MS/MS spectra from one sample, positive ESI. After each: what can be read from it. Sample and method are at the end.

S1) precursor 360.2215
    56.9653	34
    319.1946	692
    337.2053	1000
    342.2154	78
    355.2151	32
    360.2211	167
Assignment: No confident match or formula. Observed at 7.8 min.

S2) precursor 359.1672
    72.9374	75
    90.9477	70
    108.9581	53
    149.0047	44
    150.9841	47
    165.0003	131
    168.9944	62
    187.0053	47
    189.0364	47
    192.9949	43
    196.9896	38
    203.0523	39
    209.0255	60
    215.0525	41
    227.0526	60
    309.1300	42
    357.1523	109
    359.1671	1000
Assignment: No confident match or formula. Observed at 7.7 min.

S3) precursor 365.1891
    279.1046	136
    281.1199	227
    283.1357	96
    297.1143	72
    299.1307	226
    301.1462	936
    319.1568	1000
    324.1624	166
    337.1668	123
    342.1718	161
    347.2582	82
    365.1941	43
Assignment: Not annotated. Observed at 7.5 min.

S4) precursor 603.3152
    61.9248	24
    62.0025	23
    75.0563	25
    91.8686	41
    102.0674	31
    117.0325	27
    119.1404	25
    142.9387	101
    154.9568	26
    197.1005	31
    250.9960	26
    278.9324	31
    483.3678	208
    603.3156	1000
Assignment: No confident match or formula. Observed at 7.4 min.

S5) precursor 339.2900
    55.0548	193 C4H7+
    57.0340	170 C3H5O+
    57.0705	160 C4H9+
    67.0546	205 C5H7+
    69.0703	429 C5H9+
    71.0859	123 C5H11+
    81.0701	330 C6H9+
    83.0857	383 C6H11+
    93.0700	126 C7H9+
    95.0857	403 C7H11+
    97.1014	346 C7H13+
    109.1012	220 C8H13+
    121.1014	264 C9H13+
    135.1169	200 C10H15+
    176.9856	184
    191.0011	306
    265.2530	180 C18H33O+
    339.2896	1000 C21H39O3+ (precursor)
Assignment: The ion is C21H39O3+. Class: Glycerolipids. Observed at 7.8 min.

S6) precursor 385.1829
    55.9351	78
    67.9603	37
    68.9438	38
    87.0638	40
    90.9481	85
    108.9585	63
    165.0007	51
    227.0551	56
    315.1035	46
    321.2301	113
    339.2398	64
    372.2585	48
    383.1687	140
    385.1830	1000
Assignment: Not annotated. Observed at 7.9 min.

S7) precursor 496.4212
    57.0705	226 C4H9+
    71.0859	249 C5H11+
    73.0652	74 C4H9O+
    83.0857	34
    85.1013	185 C6H13+
    89.0598	1000
    107.0704	57 C4H11O3+
    111.1171	30
    133.0861	467
    177.1123	188
    283.1755	93 C12H27O7+
    285.2791	45
    479.3937	119 C26H55O7+
Assignment: C26H58NO7+; most likely C26H54O7 as [M+NH4]+. No structure assigned. Class: Organooxygen compounds. Observed at 7.4 min.
Chance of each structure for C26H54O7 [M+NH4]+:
- 3,6,9,12,15,18-Hexaoxadotriacontan-1-ol, CCCCCCCCCCCCCCOCCOCCOCCOCCOCCOCCO: 56%
- something else: 44%

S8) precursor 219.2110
    55.0548	77 C4H7+
    67.0546	166 C5H7+
    69.0702	149 C5H9+
    79.0545	149 C6H7+
    81.0701	336 C6H9+
    83.0857	101 C6H11+
    93.0700	337 C7H9+
    95.0856	344 C7H11+
    107.0856	394 C8H11+
    109.1013	211 C8H13+
    121.1012	590 C9H13+
    123.1169	157 C9H15+
    135.1169	623 C10H15+
    137.1326	105 C10H17+
    149.1326	451 C11H17+
    163.1482	310 C12H19+
    177.1640	103 C13H21+
    219.2109	1000 C16H27+ (precursor)
Assignment: The ion is C16H27+. Observed at 7.6 min.

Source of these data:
Source given for the study: Bacteria
Mass spectrometer: Q Exactive
Strain: JB182
Data set: Cheese culture extracts 20190516
